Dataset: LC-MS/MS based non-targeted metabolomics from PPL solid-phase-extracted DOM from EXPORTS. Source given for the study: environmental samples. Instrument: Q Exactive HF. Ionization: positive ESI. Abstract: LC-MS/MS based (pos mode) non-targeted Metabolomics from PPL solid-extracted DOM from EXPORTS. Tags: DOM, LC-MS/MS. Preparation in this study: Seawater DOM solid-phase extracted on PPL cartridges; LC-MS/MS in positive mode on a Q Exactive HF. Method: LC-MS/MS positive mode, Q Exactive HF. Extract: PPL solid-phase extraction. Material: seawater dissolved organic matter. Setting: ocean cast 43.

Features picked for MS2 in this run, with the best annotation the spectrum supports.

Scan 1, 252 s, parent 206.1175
206.1176 : 100 precursor
96.0813 : 80 C6H10N+ (C6H6O2 lost)
178.1227 : 75 C11H16NO+ (CO lost)
136.0757 : 6 C8H10NO+ (C4H6O lost)
116.0531 : 5
69.0704 : 4 C5H9+ (C7H7NO2 lost)
110.0605 : 3 C6H8NO+ (C6H8O lost)
95.0494 : 3 C6H7O+ (C6H9NO lost)
188.1064 : 3
Annotation: Composition C12H16NO2+; not identified further.

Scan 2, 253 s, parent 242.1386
114.0916 : 100 C6H12NO+ (C6H8O3 lost)
214.1445 : 11 C11H20NO3+ (CO lost)
96.0812 : 10 C6H10N+ (C6H10O4 lost)
111.0442 : 10 C6H7O2+ (C6H13NO2 lost)
112.0759 : 7 C6H10NO+ (C6H10O3 lost)
69.0706 : 5 C5H9+ (C7H11NO4 lost)
218.0989 : 5
95.0858 : 4 C7H11+ (C5H9NO4 lost)
100.0760 : 3
Annotation: Composition C12H20NO4+; not identified further.
Structure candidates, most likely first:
  18% 6-(5-carboxypentylamino)-6-oxohexanoic acid, O=C(O)CCCCCNC(=O)CCCCC(=O)O as [M+H-H2O]+
  5% 6-(2,7-dioxoazepan-1-yl)hexanoic acid, O=C(O)CCCCCN1C(=O)CCCCC1=O as [M+H]+
  77% none of these

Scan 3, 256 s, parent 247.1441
202.1226 : 100 C13H16NO+ (CH3NO lost)
247.1445 : 34 precursor
230.1176 : 23 C14H16NO2+ (NH3 lost)
174.0914 : 19 C11H12NO+ (C3H7NO lost)
174.1278 : 16 C12H16N+ (C2H3NO2 lost)
212.1071 : 6 C14H14NO+ (H2O + NH3 lost)
200.0941 : 5
159.1170 : 5 C12H15+ (C2H4N2O2 lost)
218.1055 : 4
148.1123 : 4
176.1075 : 4
202.0870 : 3
201.0784 : 3
229.1353 : 3
176.1433 : 3
157.1015 : 3
201.1254 : 3
173.0823 : 3
184.1125 : 3
Annotation: Composition C14H19N2O2+; not identified further.

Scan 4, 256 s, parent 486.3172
114.0916 : 100 C6H12NO+
228.1594 : 70 C12H22NO3+
341.2433 : 59
245.1859 : 9 C12H25N2O3+
209.1650 : 8 C12H21N2O+
96.0812 : 8 C6H10N+
468.3065 : 7
227.1753 : 7 C12H23N2O2+
132.1020 : 6 C6H14NO2+
358.2701 : 4
486.3174 : 4 precursor
69.0705 : 3
355.2222 : 3
340.2596 : 3
Annotation: Composition C24H44N3O7+; not identified further. Class: Carboxylic acids and derivatives. May be an in-source fragment.

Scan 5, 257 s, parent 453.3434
114.0916 : 100 C6H12NO+
453.3433 : 80 precursor
209.1648 : 72 C12H21N2O+
322.2487 : 46
96.0812 : 44 C6H10N+
228.1593 : 29 C12H22NO3+
113.1076 : 22 C6H13N2+
435.3327 : 22
227.1753 : 18 C12H23N2O2+
226.1914 : 17 C12H24N3O+
340.2590 : 13
69.0705 : 11 C5H9+
339.2754 : 4
208.1808 : 4
132.1020 : 3
Annotation: Composition C24H45N4O4+; not identified further. Class: Lactams.

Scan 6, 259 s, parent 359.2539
114.0916 : 100 C6H12NO+
242.1750 : 48 C13H24NO3+ (C5H11NO2 lost)
259.2015 : 38 C13H27N2O3+ (C5H8O2 lost)
341.2434 : 31
146.1176 : 30 C7H16NO2+
129.0912 : 13 C7H13O2+
327.2277 : 12
69.0705 : 11 C5H9+
96.0813 : 7 C6H10N+
228.1595 : 6 C12H22NO3+ (C6H13NO2 lost)
227.1754 : 4 C12H23N2O2+ (C6H12O3 lost)
97.0653 : 4
214.1438 : 4
55.0550 : 3
241.1910 : 3
Annotation: Likely formula C18H34N2O5 ([M+H]+, ion C18H35N2O5+). Class: Fatty Acyls.

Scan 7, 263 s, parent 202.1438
86.0606 : 100 C4H8NO+ (C6H12O2 lost)
101.0601 : 40 C5H9O2+ (C5H11NO lost)
118.0865 : 22 C5H12NO2+ (C5H8O lost)
57.0706 : 13 C4H9+ (C6H11NO3 lost)
85.0653 : 11 C5H9O+ (C5H11NO2 lost)
100.0761 : 8 C5H10NO+ (C5H10O2 lost)
114.0915 : 7 C6H12NO+ (C4H8O2 lost)
59.0498 : 3
Annotation: Likely formula C10H19NO3 ([M+H]+, ion C10H20NO3+). Class: Carboxylic acids and derivatives.
Structure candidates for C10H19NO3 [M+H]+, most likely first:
  18% Val-C5:0, CCCCC(=O)NC(C(=O)O)C(C)C
  4% CC(C)CC(=O)NC(C(=O)O)C(C)C
  78% none of these

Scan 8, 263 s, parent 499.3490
114.0916 : 100 C6H12NO+
227.1754 : 24 C12H23N2O2+
340.2592 : 19
228.1593 : 8 C12H22NO3+
96.0812 : 7 C6H10N+
244.2018 : 7 C12H26N3O2+
209.1648 : 7 C12H21N2O+
131.1179 : 6 C6H15N2O+
341.2431 : 5
499.3489 : 5 precursor
226.1914 : 4 C12H24N3O+
339.2752 : 4
Annotation: Likely formula C25H46N4O6 ([M+H]+, ion C25H47N4O6+). Class: Fatty Acyls.
Structure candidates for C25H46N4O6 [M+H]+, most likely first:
  14% COC(=O)CCCCC(=O)NCCCCCC(=O)NCCCCCC(=O)NCCCCCC(N)=O (in silico)
  86% none of these

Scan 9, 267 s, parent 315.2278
114.0916 : 100 C6H12NO+
100.0761 : 21 C5H10NO+
214.1437 : 16 C11H20NO3+ (C5H11NO lost)
231.1703 : 10 C11H23N2O3+ (C5H8O lost)
118.0865 : 8 C5H12NO2+ (C11H19NO2 lost)
101.0601 : 6 C5H9O2+
213.1597 : 4 C11H21N2O2+ (C5H10O2 lost)
315.2280 : 3 precursor
197.1650 : 3
Annotation: Likely formula C16H30N2O4 ([M+H]+, ion C16H31N2O4+). Class: Fatty Acyls.

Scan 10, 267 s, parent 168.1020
168.1020 : 100 precursor
70.0658 : 83 C4H8N+ (C5H6O2 lost)
98.9846 : 56
111.0808 : 11 C7H11O+ (C2H3NO lost)
153.0786 : 10 C8H11NO2+•
116.9666 : 8
112.1123 : 8 C7H14N+ (C2O2 lost)
139.9822 : 7
69.0341 : 6 C4H5O+ (C5H9NO lost)
140.1069 : 5 C8H14NO+ (CO lost)
127.0159 : 5
83.0498 : 5 C5H7O+ (C4H7NO lost)
55.0549 : 3 C4H7+ (C5H7NO2 lost)
138.0547 : 3
144.9616 : 3
58.0658 : 2
Annotation: Composition C9H14NO2+; not identified further.

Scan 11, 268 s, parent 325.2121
152.1071 : 100 C9H14NO+ (C8H15NO3 lost)
194.1177 : 91 C11H16NO2+ (C6H13NO2 lost)
114.0917 : 39 C6H12NO+
176.1071 : 29 C11H14NO+ (C6H15NO3 lost)
132.1021 : 14 C6H14NO2+ (C11H15NO2 lost)
110.0604 : 13 C6H8NO+
98.0605 : 12 C5H8NO+
193.1337 : 12 C11H17N2O+ (C6H12O3 lost)
325.2125 : 6 precursor
166.1227 : 5 C10H16NO+ (C7H13NO3 lost)
69.0706 : 4
151.1230 : 4
97.0653 : 3
Annotation: Composition C17H29N2O4+; not identified further.

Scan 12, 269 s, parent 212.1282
152.1070 : 100 C9H14NO+ (C2H4O2 lost)
194.1177 : 43 C11H16NO2+ (H2O lost)
176.1071 : 25 C11H14NO+ (2 H2O lost)
110.0604 : 19 C6H8NO+ (C5H10O2 lost)
98.0604 : 14 C5H8NO+ (C6H10O2 lost)
114.0917 : 6 C6H12NO+ (C5H6O2 lost)
166.1227 : 5 C10H16NO+ (CH2O2 lost)
82.0655 : 4
138.0913 : 4
79.0549 : 3
97.0653 : 3
Annotation: Composition C11H18NO3+; not identified further. May be an in-source fragment.

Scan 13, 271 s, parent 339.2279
152.1070 : 100 C9H14NO+ (C9H17NO3 lost)
194.1176 : 88 C11H16NO2+ (C7H15NO2 lost)
176.1071 : 29 C11H14NO+ (C7H17NO3 lost)
114.0916 : 27 C6H12NO+
146.1176 : 25 C7H16NO2+ (C11H15NO2 lost)
339.2280 : 13 precursor
129.0912 : 12 C7H13O2+
110.0603 : 12 C6H8NO+
98.0605 : 11 C5H8NO+
69.0705 : 9 C5H9+
193.1339 : 8 C11H17N2O+ (C7H14O3 lost)
166.1228 : 5 C10H16NO+ (C8H15NO3 lost)
97.0653 : 5 C6H9O+
Annotation: Composition C18H31N2O4+; not identified further. Class: Fatty Acyls.

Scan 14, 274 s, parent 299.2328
114.0916 : 100 C6H12NO+ (C10H19NO2 lost)
84.0813 : 34 C5H10N+
170.1540 : 25 C10H20NO+ (C6H11NO2 lost)
85.0653 : 16 C5H9O+
198.1493 : 13 C11H20NO2+ (C5H11NO lost)
74.0970 : 13 C4H12N+
281.2219 : 12
187.1808 : 9 C10H23N2O+ (C6H8O2 lost)
208.1337 : 8
96.0813 : 7 C6H10N+
67.0549 : 7 C5H7+
95.0497 : 5 C6H7O+
57.0706 : 5 C4H9+
115.0756 : 5 C6H11O2+ (C10H20N2O lost)
102.0918 : 5 C5H12NO+ (C11H19NO2 lost)
169.1702 : 5 C10H21N2+ (C6H10O3 lost)
215.1756 : 4 C11H23N2O2+ (C5H8O lost)
225.1269 : 3
211.1112 : 3
69.0705 : 3
253.1219 : 3
183.1165 : 3
Annotation: Likely formula C16H30N2O3 ([M+H]+, ion C16H31N2O3+).

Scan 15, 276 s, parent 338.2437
208.1332 : 100 C12H18NO2+ (C6H14N2O lost)
114.0916 : 65 C6H12NO+
96.0812 : 64 C6H10N+
95.0496 : 44 C6H7O+
338.2437 : 27 precursor
131.1181 : 13 C6H15N2O+
207.1492 : 12 C12H19N2O+ (C6H13NO2 lost)
149.0598 : 7 C9H9O2+ (C9H23N3O lost)
191.1069 : 7 C12H15O2+ (C6H17N3O lost)
190.1225 : 7 C12H16NO+ (C6H16N2O2 lost)
321.2170 : 6
69.0706 : 5 C5H9+
74.0971 : 3
227.1745 : 3
Annotation: Composition C18H32N3O3+; not identified further.

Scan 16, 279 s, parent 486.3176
114.0916 : 100 C6H12NO+
228.1595 : 57 C12H22NO3+
341.2436 : 36
100.0762 : 16 C5H10NO+
115.0757 : 14 C6H11O2+
96.0812 : 11 C6H10N+
245.1862 : 10 C12H25N2O3+
132.1021 : 8 C6H14NO2+
227.1753 : 8 C12H23N2O2+
74.0971 : 7 C4H12N+
101.0602 : 6 C5H9O2+
209.1649 : 5 C12H21N2O+
129.0550 : 5 C6H9O3+
69.0706 : 4 C5H9+
340.2589 : 4
468.3071 : 3
210.1130 : 3
214.1438 : 3
Annotation: Composition C24H44N3O7+; not identified further. Class: Carboxylic acids and derivatives. May be an in-source fragment.

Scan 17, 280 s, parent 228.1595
210.1488 : 100 C12H20NO2+ (H2O lost)
192.1382 : 72 C12H18NO+ (2 H2O lost)
114.0916 : 26 C6H12NO+ (C6H10O2 lost)
126.0915 : 24 C7H12NO+ (C5H10O2 lost)
96.0812 : 20 C6H10N+ (C6H12O3 lost)
98.0968 : 9 C6H12N+ (C6H10O3 lost)
182.1539 : 8 C11H20NO+ (CH2O2 lost)
228.1588 : 7 precursor
69.0705 : 4
79.0548 : 3
97.0652 : 3
142.0863 : 3
Annotation: Composition C12H22NO3+; not identified further. May be an in-source fragment.

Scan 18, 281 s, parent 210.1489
192.1384 : 100 C12H18NO+ (H2O lost)
210.1489 : 83 precursor
114.0916 : 58 C6H12NO+ (C6H8O lost)
126.0915 : 56 C7H12NO+ (C5H8O lost)
96.0812 : 51 C6H10N+ (C6H10O2 lost)
98.0969 : 39 C6H12N+ (C6H8O2 lost)
69.0705 : 16 C5H9+ (C7H11NO2 lost)
182.1541 : 16 C11H20NO+ (CO lost)
79.0548 : 15 C6H7+ (C6H13NO2 lost)
97.0653 : 10 C6H9O+ (C6H11NO lost)
84.0814 : 8 C5H10N+ (C7H10O2 lost)
81.0705 : 8 C6H9+ (C6H11NO2 lost)
147.1168 : 7 C11H15+ (CH5NO2 lost)
142.0864 : 6 C7H12NO2+ (C5H8 lost)
164.1434 : 5 C11H18N+ (CH2O2 lost)
175.1120 : 5 C12H15O+ (H2O + NH3 lost)
100.0761 : 4 C5H10NO+ (C7H10O lost)
67.0549 : 4
164.1070 : 3
Annotation: Composition C12H20NO2+; not identified further. May be an in-source fragment.

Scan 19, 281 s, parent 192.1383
192.1383 : 100 precursor
96.0812 : 46 C6H10N+ (C6H8O lost)
164.1070 : 16 C10H14NO+ (C2H4 lost)
72.0450 : 11 C3H6NO+ (C9H12 lost)
69.0704 : 10 C5H9+ (C7H9NO lost)
79.0546 : 10 C6H7+ (C6H11NO lost)
81.0704 : 8 C6H9+ (C6H9NO lost)
147.1174 : 8 C11H15+ (CH3NO lost)
84.0814 : 7 C5H10N+ (C7H8O lost)
93.0703 : 5 C7H9+ (C5H9NO lost)
164.1432 : 5 C11H18N+ (CO lost)
67.0548 : 4 C5H7+ (C7H11NO lost)
175.1120 : 4 C12H15O+ (NH3 lost)
169.0347 : 4
107.0862 : 4 C8H11+ (C4H7NO lost)
91.0547 : 3 C7H7+ (C5H11NO lost)
126.0918 : 3 C7H12NO+ (C5H6 lost)
168.9785 : 3
119.0857 : 3 C9H11+ (C3H7NO lost)
114.0917 : 3 C6H12NO+ (C6H6 lost)
109.9033 : 3
140.9829 : 2
Annotation: Composition C12H18NO+; not identified further.

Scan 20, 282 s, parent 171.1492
89.0714 : 100 C3H9N2O+ (C6H10 lost)
171.1492 : 93 precursor
72.0450 : 84 C3H6NO+ (C6H13N lost)
83.0861 : 24 C6H11+ (C3H8N2O lost)
55.0549 : 9 C4H7+ (C5H12N2O lost)
Annotation: Likely formula C9H18N2O ([M+H]+, ion C9H19N2O+).
Structure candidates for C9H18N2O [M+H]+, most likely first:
  14% 3-Cyclohexyl-1,1-dimethylurea, CN(C)C(=O)NC1CCCCC1
  86% none of these

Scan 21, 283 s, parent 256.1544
114.0916 : 100 C6H12NO+ (C7H10O3 lost)
224.1282 : 28 C12H18NO3+ (CH4O lost)
96.0813 : 21 C6H10N+ (C7H12O4 lost)
256.1536 : 10 precursor
83.0496 : 7 C5H7O+ (C8H15NO3 lost)
69.0706 : 6 C5H9+ (C8H13NO4 lost)
140.0713 : 5 C7H10NO2+ (C6H12O2 lost)
172.0973 : 5 C8H14NO3+ (C5H8O lost)
146.1178 : 4 C7H16NO2+ (C6H6O2 lost)
111.0444 : 4 C6H7O2+ (C7H15NO2 lost)
206.1178 : 4
211.1512 : 3
Annotation: Composition C13H22NO4+; not identified further.

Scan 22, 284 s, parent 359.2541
114.0916 : 100 C6H12NO+
242.1752 : 15 C13H24NO3+ (C5H11NO2 lost)
146.1175 : 13 C7H16NO2+
259.2019 : 8 C13H27N2O3+ (C5H8O2 lost)
341.2425 : 6
129.0912 : 6 C7H13O2+
69.0705 : 6 C5H9+
359.2524 : 4 precursor
96.0811 : 3
Annotation: Likely formula C18H34N2O5 ([M+H]+, ion C18H35N2O5+). Class: Fatty Acyls.

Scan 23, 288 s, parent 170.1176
97.1016 : 100 C7H13+ (C2H3NO2 lost)
83.0861 : 82 C6H11+ (C3H5NO2 lost)
107.0858 : 76 C8H11+ (CH5NO2 lost)
125.0962 : 75 C8H13O+ (CH3NO lost)
55.0549 : 51 C4H7+ (C5H9NO2 lost)
124.1123 : 43 C8H14N+ (CH2O2 lost)
79.0548 : 42 C6H7+ (C3H9NO2 lost)
170.1176 : 36 precursor
135.0805 : 32 C9H11O+ (H2O + NH3 lost)
67.0549 : 27 C5H7+ (C4H9NO2 lost)
142.1228 : 25
93.0704 : 18 C7H9+ (C2H7NO2 lost)
86.0606 : 18 C4H8NO+ (C5H8O lost)
81.0704 : 17 C6H9+ (C3H7NO2 lost)
57.0706 : 16
128.9508 : 15
100.1125 : 14 C6H14N+ (C3H2O2 lost)
153.0909 : 12
69.0341 : 10 C4H5O+ (C5H11NO lost)
109.1015 : 9
146.9612 : 9
69.0706 : 9 C5H9+ (C4H7NO2 lost)
Annotation: Level 3: related to the [M+H-H2O]+ ion of Azelaic acid, O=C(O)CCCCCCCC(=O)O, with +HN -O (-0.9840 Da). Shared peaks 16, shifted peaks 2. That gives C9H16NO2+. Treat the relationship as a lead only.

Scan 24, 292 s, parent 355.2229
114.0916 : 100 C6H12NO+
224.1282 : 25 C12H18NO3+ (C6H13NO2 lost)
196.1333 : 12 C11H18NO2+ (C7H13NO3 lost)
83.0497 : 8 C5H7O+
132.1020 : 8 C6H14NO2+
309.2172 : 8
228.1596 : 6 C12H22NO3+ (C6H9NO2 lost)
96.0813 : 6 C6H10N+
355.2230 : 4 precursor
Annotation: Composition C18H31N2O5+; not identified further.

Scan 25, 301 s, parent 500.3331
114.0915 : 100 C6H12NO+
228.1593 : 43 C12H22NO3+
341.2432 : 32
209.1648 : 8 C12H21N2O+
96.0812 : 8 C6H10N+
227.1753 : 8 C12H23N2O2+
245.1859 : 8 C12H25N2O3+
340.2592 : 5
132.1020 : 5 C6H14NO2+
115.0756 : 4
358.2696 : 4
223.1441 : 3
111.0443 : 3
500.3331 : 3 precursor
Annotation: Likely formula C25H45N3O7 ([M+H]+, ion C25H46N3O7+).
Structure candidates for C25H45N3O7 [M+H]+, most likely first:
  13% COC(=O)CCCCC(=O)NCCCCCC(=O)NCCCCCC(=O)NCCCCCC(=O)O (in silico)
  87% none of these
